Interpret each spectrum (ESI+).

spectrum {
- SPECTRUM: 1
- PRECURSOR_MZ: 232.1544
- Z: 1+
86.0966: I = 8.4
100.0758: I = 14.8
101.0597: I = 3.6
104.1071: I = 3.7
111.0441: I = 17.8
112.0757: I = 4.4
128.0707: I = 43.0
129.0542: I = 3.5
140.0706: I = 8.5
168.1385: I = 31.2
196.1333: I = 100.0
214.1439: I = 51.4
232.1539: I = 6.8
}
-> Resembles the [M+H]+ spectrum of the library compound (CC(O)CNCCCCCC(=O)O, m/z 190.1438); the precursor differs by +C2H2O. So [M+H]+ of C11H21NO4. The scaffold is a hypothesis. Retention time: 3.5 min.
Fragment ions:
- 100.0758: C5H10NO+
- 168.1385: C10H18NO+ loss of CH2O2 + H2O
- 196.1333: C11H18NO2+ loss of 2 H2O
- 214.1439: C11H20NO3+ loss of H2O
- 232.1539: C11H22NO4+ (precursor)

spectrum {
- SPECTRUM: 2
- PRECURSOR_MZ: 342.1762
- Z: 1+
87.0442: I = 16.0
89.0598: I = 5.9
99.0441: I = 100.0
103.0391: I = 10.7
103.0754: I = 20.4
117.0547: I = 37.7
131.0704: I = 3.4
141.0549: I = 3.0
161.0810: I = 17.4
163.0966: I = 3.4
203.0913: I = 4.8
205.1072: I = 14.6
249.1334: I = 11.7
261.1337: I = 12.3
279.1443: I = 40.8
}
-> Likely formula C13H24O9 ([M+NH4]+, ion C13H28NO9+). Estimated probability 0.82. Retention time: 3.5 min.
Fragment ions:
- 87.0442: C4H7O2+
- 89.0598: C4H9O2+
- 99.0441: C5H7O2+
- 103.0391: C4H7O3+
- 103.0754: C5H11O2+
- 117.0547: C5H9O3+
- 161.0810: C7H13O4+
- 205.1072: C9H17O5+
- 249.1334: C11H21O6+ loss of C2H7NO3
- 261.1337: C12H21O6+ loss of CH7NO3
- 279.1443: C12H23O7+ loss of CH5NO2

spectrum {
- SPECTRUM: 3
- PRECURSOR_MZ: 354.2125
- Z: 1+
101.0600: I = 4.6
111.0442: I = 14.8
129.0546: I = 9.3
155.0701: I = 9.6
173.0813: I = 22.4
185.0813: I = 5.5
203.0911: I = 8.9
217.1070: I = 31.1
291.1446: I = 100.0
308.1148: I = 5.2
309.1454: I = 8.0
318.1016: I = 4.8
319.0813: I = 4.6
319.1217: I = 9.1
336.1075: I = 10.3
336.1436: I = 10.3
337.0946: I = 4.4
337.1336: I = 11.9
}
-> Likely formula C15H28O8 ([M+NH4]+, ion C15H32NO8+). Estimated probability 0.97. Retention time: 3.5 min.
Fragment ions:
- 101.0600: C5H9O2+
- 111.0442: C6H7O2+
- 129.0546: C6H9O3+
- 155.0701: C8H11O3+
- 173.0813: C8H13O4+
- 185.0813: C9H13O4+
- 291.1446: C13H23O7+ loss of C2H9NO

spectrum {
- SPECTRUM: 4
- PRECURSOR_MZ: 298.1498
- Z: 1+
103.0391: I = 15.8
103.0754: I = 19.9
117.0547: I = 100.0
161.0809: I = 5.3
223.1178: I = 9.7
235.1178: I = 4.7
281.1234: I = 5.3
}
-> The ion is C11H24NO8+. Likely class: Carboxylic acids and derivatives. Estimated probability 1.00. Retention time: 3.6 min.
Fragment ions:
- 103.0391: C4H7O3+
- 103.0754: C5H11O2+
- 117.0547: C5H9O3+
- 161.0809: C7H13O4+
- 223.1178: C9H19O6+ loss of C2H5NO2
- 235.1178: C10H19O6+ loss of CH5NO2
- 281.1234: C11H21O8+ loss of NH3

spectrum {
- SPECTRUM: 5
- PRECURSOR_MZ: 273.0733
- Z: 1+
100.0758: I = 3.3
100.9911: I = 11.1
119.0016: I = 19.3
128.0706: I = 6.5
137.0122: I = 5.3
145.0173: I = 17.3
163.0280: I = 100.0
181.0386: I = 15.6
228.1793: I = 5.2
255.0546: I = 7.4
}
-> Unknown. Retention time: 3.6 min.

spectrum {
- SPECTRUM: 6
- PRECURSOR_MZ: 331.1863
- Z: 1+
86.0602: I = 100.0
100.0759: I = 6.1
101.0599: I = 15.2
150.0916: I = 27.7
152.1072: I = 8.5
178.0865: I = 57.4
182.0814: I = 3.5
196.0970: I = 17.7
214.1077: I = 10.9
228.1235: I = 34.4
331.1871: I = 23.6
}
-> Likely formula C15H26N2O6 ([M+H]+, ion C15H27N2O6+). Estimated probability 0.99. Retention time: 3.6 min.
Fragment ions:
- 86.0602: C4H8NO+
- 100.0759: C5H10NO+
- 101.0599: C5H9O2+
- 150.0916: C9H12NO+
- 152.1072: C9H14NO+
- 178.0865: C10H12NO2+
- 196.0970: C10H14NO3+
- 214.1077: C10H16NO4+
- 228.1235: C11H18NO4+
- 331.1871: C15H27N2O6+ (precursor)
Possible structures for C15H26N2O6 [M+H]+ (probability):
- O=C(O)CCCNC(=O)CCCCCC(=O)NCCCC(=O)O: 0.10
- not listed: 0.90

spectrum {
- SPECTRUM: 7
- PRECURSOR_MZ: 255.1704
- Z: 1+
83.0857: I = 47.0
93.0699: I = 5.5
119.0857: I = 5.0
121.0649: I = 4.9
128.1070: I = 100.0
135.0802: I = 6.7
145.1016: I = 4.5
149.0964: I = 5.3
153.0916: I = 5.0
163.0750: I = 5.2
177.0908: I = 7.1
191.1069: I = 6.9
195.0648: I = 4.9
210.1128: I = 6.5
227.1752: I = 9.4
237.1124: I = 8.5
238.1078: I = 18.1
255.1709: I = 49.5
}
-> Tentative composition C13H23N2O3+. Estimated probability 0.52. Retention time: 3.8 min.
Fragment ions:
- 83.0857: C6H11+
- 93.0699: C7H9+
- 119.0857: C9H11+
- 121.0649: C8H9O+
- 128.1070: C7H14NO+
- 135.0802: C9H11O+
- 145.1016: C11H13+
- 149.0964: C10H13O+
- 153.0916: C9H13O2+
- 163.0750: C10H11O2+ loss of C3H12N2O
- 177.0908: C11H13O2+ loss of C2H10N2O
- 191.1069: C12H15O2+ loss of CH8N2O
- 210.1128: C11H16NO3+ loss of C2H7N
- 227.1752: C12H23N2O2+ loss of CO
- 255.1709: C13H23N2O3+ (precursor)

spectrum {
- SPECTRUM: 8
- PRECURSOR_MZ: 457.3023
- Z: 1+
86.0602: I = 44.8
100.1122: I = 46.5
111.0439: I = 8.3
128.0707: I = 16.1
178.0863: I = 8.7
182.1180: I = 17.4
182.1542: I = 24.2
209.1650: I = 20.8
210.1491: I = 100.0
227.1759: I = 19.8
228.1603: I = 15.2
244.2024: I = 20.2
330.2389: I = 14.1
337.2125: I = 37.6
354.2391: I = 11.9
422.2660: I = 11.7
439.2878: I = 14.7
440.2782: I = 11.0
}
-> Likely formula C22H40N4O6 ([M+H]+, ion C22H41N4O6+). Likely class: Carboxylic acids and derivatives. Estimated probability 0.98. Retention time: 3.9 min.
Fragment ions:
- 86.0602: C4H8NO+
- 100.1122: C6H14N+
- 111.0439: C6H7O2+
- 128.0707: C6H10NO2+
- 178.0863: C10H12NO2+
- 182.1180: C10H16NO2+
- 182.1542: C11H20NO+
- 209.1650: C12H21N2O+
- 210.1491: C12H20NO2+
- 227.1759: C12H23N2O2+
- 228.1603: C12H22NO3+
- 244.2024: C12H26N3O2+
- 330.2389: C16H32N3O4+
- 337.2125: C18H29N2O4+
- 354.2391: C18H32N3O4+
- 422.2660: C22H36N3O5+ loss of H2O + NH3
Possible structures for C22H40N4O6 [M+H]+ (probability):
- NC(=O)CCCCC(=O)NCCCCCCNC(=O)CCCCC(=O)NCCCC(=O)O (in silico): 0.16
- not listed: 0.84

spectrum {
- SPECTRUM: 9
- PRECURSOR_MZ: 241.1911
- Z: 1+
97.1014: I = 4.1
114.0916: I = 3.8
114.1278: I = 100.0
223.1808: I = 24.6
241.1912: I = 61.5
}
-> The ion is C13H25N2O2+. Estimated probability 0.97. Retention time: 4.0 min.
Fragment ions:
- 97.1014: C7H13+
- 114.1278: C7H16N+
- 223.1808: C13H23N2O+ loss of H2O
- 241.1912: C13H25N2O2+ (precursor)
Possible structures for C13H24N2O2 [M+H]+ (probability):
- O=C1CCCCC(=O)NCCCCCCCN1 (in silico): 0.13
- not listed: 0.87

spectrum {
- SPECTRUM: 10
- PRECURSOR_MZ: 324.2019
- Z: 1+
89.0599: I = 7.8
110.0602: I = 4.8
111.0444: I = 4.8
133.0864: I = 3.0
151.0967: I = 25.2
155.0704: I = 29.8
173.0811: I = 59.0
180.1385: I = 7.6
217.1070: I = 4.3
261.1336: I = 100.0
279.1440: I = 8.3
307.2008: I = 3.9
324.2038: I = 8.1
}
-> Likely formula C14H26O7 ([M+NH4]+, ion C14H30NO7+). Estimated probability 0.96. Retention time: 4.0 min.
Fragment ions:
- 89.0599: C4H9O2+
- 111.0444: C6H7O2+
- 151.0967: C6H15O4+
- 155.0704: C8H11O3+
- 173.0811: C8H13O4+
- 180.1385: C11H18NO+
- 261.1336: C12H21O6+ loss of C2H9NO
- 279.1440: C12H23O7+ loss of C2H7N
- 324.2038: C14H30NO7+ (precursor)
Possible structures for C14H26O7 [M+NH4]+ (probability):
- 6-[2-[2-(2-ethoxyethoxy)ethoxy]ethoxy]-6-oxohexanoic acid, CCOCCOCCOCCOC(=O)CCCCC(=O)O: 0.14
- CCOC(=O)CCCCC(=O)OCCOCCOCCO (in silico): 0.05
- not listed: 0.81

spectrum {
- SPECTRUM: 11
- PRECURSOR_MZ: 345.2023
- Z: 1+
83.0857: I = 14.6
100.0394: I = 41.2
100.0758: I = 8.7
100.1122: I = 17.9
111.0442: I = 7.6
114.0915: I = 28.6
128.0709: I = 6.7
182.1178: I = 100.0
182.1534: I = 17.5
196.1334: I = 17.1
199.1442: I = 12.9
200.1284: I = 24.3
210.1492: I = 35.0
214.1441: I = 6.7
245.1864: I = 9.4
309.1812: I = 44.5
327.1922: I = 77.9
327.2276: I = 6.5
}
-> Likely formula C16H28N2O6 ([M+H]+, ion C16H29N2O6+). Estimated probability 0.98. Retention time: 4.0 min.
Fragment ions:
- 83.0857: C6H11+
- 100.0394: C4H6NO2+
- 100.0758: C5H10NO+
- 100.1122: C6H14N+
- 111.0442: C6H7O2+
- 114.0915: C6H12NO+
- 128.0709: C6H10NO2+
- 182.1178: C10H16NO2+
- 182.1534: C11H20NO+
- 196.1334: C11H18NO2+
- 199.1442: C10H19N2O2+
- 200.1284: C10H18NO3+
- 210.1492: C12H20NO2+
- 214.1441: C11H20NO3+
- 245.1864: C12H25N2O3+
- 309.1812: C16H25N2O4+ loss of 2 H2O
- 327.1922: C16H27N2O5+ loss of H2O

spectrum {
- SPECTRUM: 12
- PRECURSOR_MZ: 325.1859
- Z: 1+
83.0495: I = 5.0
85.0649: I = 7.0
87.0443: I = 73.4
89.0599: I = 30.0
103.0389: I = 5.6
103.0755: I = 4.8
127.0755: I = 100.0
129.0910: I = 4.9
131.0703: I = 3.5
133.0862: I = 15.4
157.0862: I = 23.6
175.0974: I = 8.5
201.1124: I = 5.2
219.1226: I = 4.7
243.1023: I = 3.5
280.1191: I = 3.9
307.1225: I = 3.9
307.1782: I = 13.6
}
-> Likely formula C14H28O8 ([M+H]+, ion C14H29O8+). Estimated probability 0.95. Retention time: 4.1 min.
Fragment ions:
- 83.0495: C5H7O+
- 85.0649: C5H9O+
- 87.0443: C4H7O2+
- 89.0599: C4H9O2+
- 103.0389: C4H7O3+
- 103.0755: C5H11O2+
- 127.0755: C7H11O2+
- 129.0910: C7H13O2+
- 133.0862: C6H13O3+
- 157.0862: C8H13O3+
- 175.0974: C8H15O4+
- 219.1226: C10H19O5+

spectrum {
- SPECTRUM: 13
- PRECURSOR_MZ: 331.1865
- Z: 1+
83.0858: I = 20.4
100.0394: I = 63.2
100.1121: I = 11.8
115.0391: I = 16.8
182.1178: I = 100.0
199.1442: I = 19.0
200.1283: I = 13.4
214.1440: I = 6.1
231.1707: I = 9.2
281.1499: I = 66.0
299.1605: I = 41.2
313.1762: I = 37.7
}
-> Likely formula C15H26N2O6 ([M+H]+, ion C15H27N2O6+). Estimated probability 1.00. Retention time: 4.1 min.
Fragment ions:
- 83.0858: C6H11+
- 100.0394: C4H6NO2+
- 100.1121: C6H14N+
- 115.0391: C5H7O3+
- 182.1178: C10H16NO2+
- 199.1442: C10H19N2O2+
- 200.1283: C10H18NO3+
- 214.1440: C11H20NO3+
- 231.1707: C11H23N2O3+
- 281.1499: C14H21N2O4+ loss of CH6O2
- 299.1605: C14H23N2O5+ loss of CH4O
- 313.1762: C15H25N2O5+ loss of H2O

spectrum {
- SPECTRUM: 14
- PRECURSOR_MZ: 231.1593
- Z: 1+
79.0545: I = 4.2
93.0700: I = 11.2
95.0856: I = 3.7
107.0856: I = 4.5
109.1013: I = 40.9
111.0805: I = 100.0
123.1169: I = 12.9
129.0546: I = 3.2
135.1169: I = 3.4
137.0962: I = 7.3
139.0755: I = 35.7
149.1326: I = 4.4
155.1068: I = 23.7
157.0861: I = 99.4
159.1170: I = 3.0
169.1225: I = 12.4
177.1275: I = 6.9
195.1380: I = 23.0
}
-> Likely formula C12H22O4 ([M+H]+, ion C12H23O4+). Estimated probability 1.00. Retention time: 4.2 min.
Fragment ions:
- 79.0545: C6H7+
- 93.0700: C7H9+
- 107.0856: C8H11+
- 109.1013: C8H13+
- 111.0805: C7H11O+
- 123.1169: C9H15+
- 137.0962: C9H13O+ loss of C3H10O3
- 149.1326: C11H17+ loss of CH6O4
- 155.1068: C9H15O2+ loss of C3H8O2
- 157.0861: C8H13O3+ loss of C4H10O
- 169.1225: C10H17O2+ loss of C2H6O2
- 177.1275: C12H17O+ loss of 3 H2O
- 195.1380: C12H19O2+ loss of 2 H2O

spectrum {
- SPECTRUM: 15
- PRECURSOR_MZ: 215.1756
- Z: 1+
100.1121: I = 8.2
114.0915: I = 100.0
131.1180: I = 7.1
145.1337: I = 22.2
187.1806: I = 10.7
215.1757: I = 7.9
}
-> The ion is C11H23N2O2+. Estimated probability 1.00. Retention time: 4.2 min.
Fragment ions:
- 100.1121: C6H14N+
- 114.0915: C6H12NO+
- 131.1180: C6H15N2O+ loss of C5H8O
- 145.1337: C7H17N2O+ loss of C4H6O
- 187.1806: C10H23N2O+ loss of CO
- 215.1757: C11H23N2O2+ (precursor)

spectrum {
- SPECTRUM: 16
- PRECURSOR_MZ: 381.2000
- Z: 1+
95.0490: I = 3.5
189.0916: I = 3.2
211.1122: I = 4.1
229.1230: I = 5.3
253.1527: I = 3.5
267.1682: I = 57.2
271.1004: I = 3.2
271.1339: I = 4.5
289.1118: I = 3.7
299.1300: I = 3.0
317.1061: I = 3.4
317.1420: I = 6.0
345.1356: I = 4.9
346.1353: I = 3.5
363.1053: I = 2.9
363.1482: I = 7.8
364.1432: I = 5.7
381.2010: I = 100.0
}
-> Likely formula C17H30N2O6 ([M+Na]+, ion C17H30N2NaO6+). This ion alone may not settle the call. Estimated probability 0.93. Retention time: 4.3 min.
Fragment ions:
- 95.0490: C6H7O+
- 189.0916: C12H13O2+
- 211.1122: C15H15O+
- 229.1230: C15H17O2+
- 253.1527: C11H22N2NaO3+
- 267.1682: C12H24N2NaO3+
- 381.2010: C17H30N2NaO6+ (precursor)

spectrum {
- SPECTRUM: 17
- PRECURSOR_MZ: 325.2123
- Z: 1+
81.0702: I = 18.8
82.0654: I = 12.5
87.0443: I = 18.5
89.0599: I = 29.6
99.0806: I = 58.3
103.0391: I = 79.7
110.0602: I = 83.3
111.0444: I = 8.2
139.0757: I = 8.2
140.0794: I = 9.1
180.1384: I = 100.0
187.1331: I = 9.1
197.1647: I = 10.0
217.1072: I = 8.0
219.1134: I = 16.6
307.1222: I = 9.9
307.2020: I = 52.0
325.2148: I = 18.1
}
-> Likely formula C17H28N2O4 ([M+H]+, ion C17H29N2O4+). Estimated probability 0.81. Retention time: 4.3 min.
Fragment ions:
- 81.0702: C6H9+
- 82.0654: C5H8N+
- 87.0443: C4H7O2+
- 99.0806: C6H11O+
- 103.0391: C4H7O3+
- 110.0602: C6H8NO+
- 111.0444: C6H7O2+
- 139.0757: C8H11O2+
- 180.1384: C11H18NO+
- 187.1331: C10H19O3+
- 197.1647: C11H21N2O+
- 307.2020: C17H27N2O3+ loss of H2O
- 325.2148: C17H29N2O4+ (precursor)

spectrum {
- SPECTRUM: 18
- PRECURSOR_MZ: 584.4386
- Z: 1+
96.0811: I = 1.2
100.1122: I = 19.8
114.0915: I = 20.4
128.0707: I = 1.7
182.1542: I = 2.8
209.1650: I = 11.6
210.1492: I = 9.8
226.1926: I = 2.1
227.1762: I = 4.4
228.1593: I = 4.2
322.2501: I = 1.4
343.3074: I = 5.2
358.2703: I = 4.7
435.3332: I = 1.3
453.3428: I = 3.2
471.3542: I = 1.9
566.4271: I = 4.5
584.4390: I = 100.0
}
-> Likely formula C30H57N5O6 ([M+H]+, ion C30H58N5O6+). Likely class: Fatty Acyls. Estimated probability 0.99. Retention time: 4.3 min.
Fragment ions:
- 96.0811: C6H10N+
- 100.1122: C6H14N+
- 114.0915: C6H12NO+
- 128.0707: C6H10NO2+
- 182.1542: C11H20NO+
- 209.1650: C12H21N2O+
- 210.1492: C12H20NO2+
- 227.1762: C12H23N2O2+
- 228.1593: C12H22NO3+
- 322.2501: C18H32N3O2+
- 343.3074: C18H39N4O2+
- 358.2703: C18H36N3O4+
- 435.3332: C24H43N4O3+
- 453.3428: C24H45N4O4+
- 471.3542: C24H47N4O5+
- 566.4271: C30H56N5O5+ loss of H2O
- 584.4390: C30H58N5O6+ (precursor)

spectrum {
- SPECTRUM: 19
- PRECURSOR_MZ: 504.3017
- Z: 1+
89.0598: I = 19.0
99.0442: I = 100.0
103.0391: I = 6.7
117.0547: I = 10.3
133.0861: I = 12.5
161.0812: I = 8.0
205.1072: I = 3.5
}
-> Likely formula C21H42O12 ([M+NH4]+, ion C21H46NO12+). Estimated probability 0.94. Retention time: 4.4 min.
Fragment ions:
- 89.0598: C4H9O2+
- 99.0442: C5H7O2+
- 103.0391: C4H7O3+
- 117.0547: C5H9O3+
- 133.0861: C6H13O3+
- 161.0812: C7H13O4+
Possible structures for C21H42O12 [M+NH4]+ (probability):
- O=C(O)CCOCCOCCOCCOCCOCCOCCOCCOCCOCCO: 0.26
- O=C(CCOCCOCCOCCOCCOCCOCCOCCOCCO)OCCO (in silico): 0.07
- not listed: 0.67

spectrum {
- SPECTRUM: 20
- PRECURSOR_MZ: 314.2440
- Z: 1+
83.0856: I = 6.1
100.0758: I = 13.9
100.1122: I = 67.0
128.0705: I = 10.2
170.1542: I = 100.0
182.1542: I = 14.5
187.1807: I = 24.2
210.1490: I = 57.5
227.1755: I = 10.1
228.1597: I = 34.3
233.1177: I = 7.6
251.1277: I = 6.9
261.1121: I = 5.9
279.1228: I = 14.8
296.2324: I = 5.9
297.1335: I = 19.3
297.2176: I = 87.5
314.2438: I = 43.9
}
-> Likely formula C16H31N3O3 ([M+H]+, ion C16H32N3O3+). Likely class: Fatty Acyls. Estimated probability 0.93. Retention time: 4.4 min.
Fragment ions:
- 83.0856: C6H11+
- 100.0758: C5H10NO+
- 100.1122: C6H14N+
- 128.0705: C6H10NO2+
- 170.1542: C10H20NO+
- 182.1542: C11H20NO+
- 187.1807: C10H23N2O+
- 210.1490: C12H20NO2+
- 227.1755: C12H23N2O2+ loss of C4H9NO
- 228.1597: C12H22NO3+ loss of C4H10N2
- 296.2324: C16H30N3O2+ loss of H2O
- 297.2176: C16H29N2O3+ loss of NH3
- 314.2438: C16H32N3O3+ (precursor)

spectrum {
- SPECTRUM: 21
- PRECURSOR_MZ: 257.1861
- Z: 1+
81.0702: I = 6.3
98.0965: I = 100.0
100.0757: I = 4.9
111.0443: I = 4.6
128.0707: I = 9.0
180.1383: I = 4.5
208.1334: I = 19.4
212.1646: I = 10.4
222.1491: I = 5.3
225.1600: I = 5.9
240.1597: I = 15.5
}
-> Likely formula C13H24N2O3 ([M+H]+, ion C13H25N2O3+). Estimated probability 0.89. Retention time: 4.5 min.
Fragment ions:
- 81.0702: C6H9+
- 98.0965: C6H12N+
- 100.0757: C5H10NO+
- 111.0443: C6H7O2+
- 128.0707: C6H10NO2+
- 180.1383: C11H18NO+ loss of C2H7NO2
- 208.1334: C12H18NO2+ loss of CH7NO
- 212.1646: C12H22NO2+ loss of CH3NO
- 222.1491: C13H20NO2+ loss of H2O + NH3
- 225.1600: C12H21N2O2+ loss of CH4O
- 240.1597: C13H22NO3+ loss of NH3

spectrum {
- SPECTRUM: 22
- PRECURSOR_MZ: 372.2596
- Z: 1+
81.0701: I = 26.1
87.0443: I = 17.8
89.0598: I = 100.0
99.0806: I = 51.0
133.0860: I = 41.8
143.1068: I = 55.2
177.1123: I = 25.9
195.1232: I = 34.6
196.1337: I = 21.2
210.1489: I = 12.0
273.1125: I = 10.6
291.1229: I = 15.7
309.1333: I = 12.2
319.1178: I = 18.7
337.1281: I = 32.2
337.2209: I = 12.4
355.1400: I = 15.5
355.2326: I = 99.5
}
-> The ion is C16H38NO8+. Estimated probability 1.00. Retention time: 4.5 min.
Fragment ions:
- 81.0701: C6H9+
- 87.0443: C4H7O2+
- 89.0598: C4H9O2+
- 99.0806: C6H11O+
- 133.0860: C6H13O3+
- 143.1068: C8H15O2+
- 177.1123: C8H17O4+
- 195.1232: C8H19O5+
- 196.1337: C11H18NO2+
- 337.2209: C16H33O7+ loss of H2O + NH3
- 355.2326: C16H35O8+ loss of NH3

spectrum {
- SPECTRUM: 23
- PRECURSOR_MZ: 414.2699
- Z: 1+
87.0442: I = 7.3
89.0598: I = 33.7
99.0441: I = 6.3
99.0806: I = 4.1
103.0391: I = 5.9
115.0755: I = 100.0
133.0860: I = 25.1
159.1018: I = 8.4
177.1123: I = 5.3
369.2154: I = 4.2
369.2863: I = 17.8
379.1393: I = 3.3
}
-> Likely formula C18H36O9 ([M+NH4]+, ion C18H40NO9+). Estimated probability 0.95. Retention time: 4.6 min.
Fragment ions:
- 87.0442: C4H7O2+
- 89.0598: C4H9O2+
- 99.0441: C5H7O2+
- 99.0806: C6H11O+
- 103.0391: C4H7O3+
- 115.0755: C6H11O2+
- 133.0860: C6H13O3+
- 159.1018: C8H15O3+
- 177.1123: C8H17O4+
Possible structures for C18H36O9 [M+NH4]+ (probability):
- C=COCCOCCOCCOCCOCCOCCOCCOCCO: 0.17
- CCCC(=O)OCCOCCOCCOCCOCCOCCOCCO: 0.08
- CC(=O)CCOCCOCCOCCOCCOCCOCCOCCO (in silico): 0.04
- not listed: 0.71

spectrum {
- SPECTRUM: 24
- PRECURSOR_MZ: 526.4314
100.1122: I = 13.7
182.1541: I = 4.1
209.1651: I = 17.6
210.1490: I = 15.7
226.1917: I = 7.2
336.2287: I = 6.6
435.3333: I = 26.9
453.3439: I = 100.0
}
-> No confident match or formula. Retention time: 4.7 min.

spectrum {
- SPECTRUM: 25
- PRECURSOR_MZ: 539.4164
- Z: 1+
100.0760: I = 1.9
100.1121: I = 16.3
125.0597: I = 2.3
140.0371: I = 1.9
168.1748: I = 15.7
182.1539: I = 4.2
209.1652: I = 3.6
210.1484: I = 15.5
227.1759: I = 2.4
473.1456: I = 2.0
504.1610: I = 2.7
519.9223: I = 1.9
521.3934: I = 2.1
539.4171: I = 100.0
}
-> The ion is C29H55N4O5+. Estimated probability 0.96. Retention time: 4.8 min.
Fragment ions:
- 100.0760: C5H10NO+
- 100.1121: C6H14N+
- 125.0597: C7H9O2+
- 168.1748: C11H22N+
- 182.1539: C11H20NO+
- 209.1652: C12H21N2O+
- 210.1484: C12H20NO2+
- 227.1759: C12H23N2O2+
- 539.4171: C29H55N4O5+ (precursor)

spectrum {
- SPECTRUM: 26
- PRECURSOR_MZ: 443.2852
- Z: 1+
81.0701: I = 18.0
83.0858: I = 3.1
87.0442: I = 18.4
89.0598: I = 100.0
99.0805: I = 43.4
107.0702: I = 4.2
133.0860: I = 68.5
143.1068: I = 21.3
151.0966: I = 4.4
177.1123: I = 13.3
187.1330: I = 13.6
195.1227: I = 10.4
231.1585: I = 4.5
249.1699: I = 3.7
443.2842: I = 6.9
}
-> Likely formula C20H42O10 ([M+H]+, ion C20H43O10+). Likely class: Organooxygen compounds. Estimated probability 0.97. Retention time: 5.0 min.
Fragment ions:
- 81.0701: C6H9+
- 87.0442: C4H7O2+
- 89.0598: C4H9O2+
- 99.0805: C6H11O+
- 107.0702: C4H11O3+
- 133.0860: C6H13O3+
- 143.1068: C8H15O2+
- 151.0966: C6H15O4+
- 177.1123: C8H17O4+
- 187.1330: C10H19O3+
- 195.1227: C8H19O5+
- 231.1585: C12H23O4+
- 443.2842: C20H43O10+ (precursor)
Possible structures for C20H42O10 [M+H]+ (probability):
- CCC(CO)(COCCOCCOCCO)COCCOCCOCCOCCO (in silico): 0.08
- CCC(COCCOCCO)(COCCOCCO)COCCOCCOCCO: 0.07
- CCC(O)COCCOCCOCCOCCOCCOCCOCCOCCO: 0.04
- OCCOCCOCCOCCOCCCCC(O)COCCOCCOCCO (in silico): 0.03
- not listed: 0.78

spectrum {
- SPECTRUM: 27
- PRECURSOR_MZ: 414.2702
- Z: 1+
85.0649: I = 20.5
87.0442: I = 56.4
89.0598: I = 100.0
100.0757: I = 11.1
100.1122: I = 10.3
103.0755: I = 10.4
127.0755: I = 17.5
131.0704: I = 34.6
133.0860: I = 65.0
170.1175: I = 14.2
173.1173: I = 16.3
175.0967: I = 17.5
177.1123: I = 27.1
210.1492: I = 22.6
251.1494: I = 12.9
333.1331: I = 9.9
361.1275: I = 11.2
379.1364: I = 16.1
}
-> The ion is C18H40NO9+. Estimated probability 0.98. Retention time: 5.1 min.
Fragment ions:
- 85.0649: C5H9O+
- 87.0442: C4H7O2+
- 89.0598: C4H9O2+
- 103.0755: C5H11O2+
- 127.0755: C7H11O2+
- 131.0704: C6H11O3+
- 133.0860: C6H13O3+
- 170.1175: C9H16NO2+
- 173.1173: C9H17O3+
- 175.0967: C8H15O4+
- 177.1123: C8H17O4+
- 210.1492: C12H20NO2+
- 251.1494: C11H23O6+

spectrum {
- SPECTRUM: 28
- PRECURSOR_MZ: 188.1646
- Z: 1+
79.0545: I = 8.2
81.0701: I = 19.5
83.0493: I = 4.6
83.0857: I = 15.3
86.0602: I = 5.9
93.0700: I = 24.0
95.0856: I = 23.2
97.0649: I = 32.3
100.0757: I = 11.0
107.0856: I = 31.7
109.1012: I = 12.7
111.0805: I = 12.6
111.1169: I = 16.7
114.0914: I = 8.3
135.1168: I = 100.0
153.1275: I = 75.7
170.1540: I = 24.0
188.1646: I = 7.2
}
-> The ion is C10H22NO2+. Estimated probability 1.00. Retention time: 5.2 min.
Fragment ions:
- 79.0545: C6H7+
- 81.0701: C6H9+
- 83.0493: C5H7O+
- 83.0857: C6H11+
- 86.0602: C4H8NO+
- 93.0700: C7H9+ loss of C3H13NO2
- 95.0856: C7H11+ loss of C3H11NO2
- 97.0649: C6H9O+ loss of C4H13NO
- 100.0757: C5H10NO+ loss of C5H12O
- 107.0856: C8H11+ loss of C2H11NO2
- 109.1012: C8H13+ loss of C2H9NO2
- 111.0805: C7H11O+ loss of C3H11NO
- 111.1169: C8H15+ loss of C2H7NO2
- 114.0914: C6H12NO+ loss of C4H10O
- 135.1168: C10H15+ loss of 2 H2O + NH3
- 153.1275: C10H17O+ loss of H2O + NH3
- 170.1540: C10H20NO+ loss of H2O
- 188.1646: C10H22NO2+ (precursor)

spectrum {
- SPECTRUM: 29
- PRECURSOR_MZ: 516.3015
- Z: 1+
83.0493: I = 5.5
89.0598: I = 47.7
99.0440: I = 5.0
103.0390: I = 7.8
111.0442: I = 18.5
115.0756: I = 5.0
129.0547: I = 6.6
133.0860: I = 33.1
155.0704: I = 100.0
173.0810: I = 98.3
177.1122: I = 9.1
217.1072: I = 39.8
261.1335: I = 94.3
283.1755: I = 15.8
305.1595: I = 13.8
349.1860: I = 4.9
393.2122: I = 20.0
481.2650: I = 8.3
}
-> Likely formula C22H42O12 ([M+NH4]+, ion C22H46NO12+). Estimated probability 0.96. Retention time: 5.2 min.
Fragment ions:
- 83.0493: C5H7O+
- 89.0598: C4H9O2+
- 99.0440: C5H7O2+
- 103.0390: C4H7O3+
- 111.0442: C6H7O2+
- 115.0756: C6H11O2+
- 129.0547: C6H9O3+
- 133.0860: C6H13O3+
- 155.0704: C8H11O3+
- 173.0810: C8H13O4+
- 177.1122: C8H17O4+
- 217.1072: C10H17O5+
- 261.1335: C12H21O6+
- 283.1755: C12H27O7+
- 481.2650: C22H41O11+ loss of H2O + NH3
Possible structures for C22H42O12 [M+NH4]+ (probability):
- O=C(O)CCCCC(=O)OCCOCCOCCOCCOCCOCCOCCOCCO: 0.30
- not listed: 0.70

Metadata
MS platform: Q Exactive
Study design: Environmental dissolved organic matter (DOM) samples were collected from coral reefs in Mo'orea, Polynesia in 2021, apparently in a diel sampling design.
Run type: blank
Data set: Moorea2021 Diel PearlJam Recharge
Accession: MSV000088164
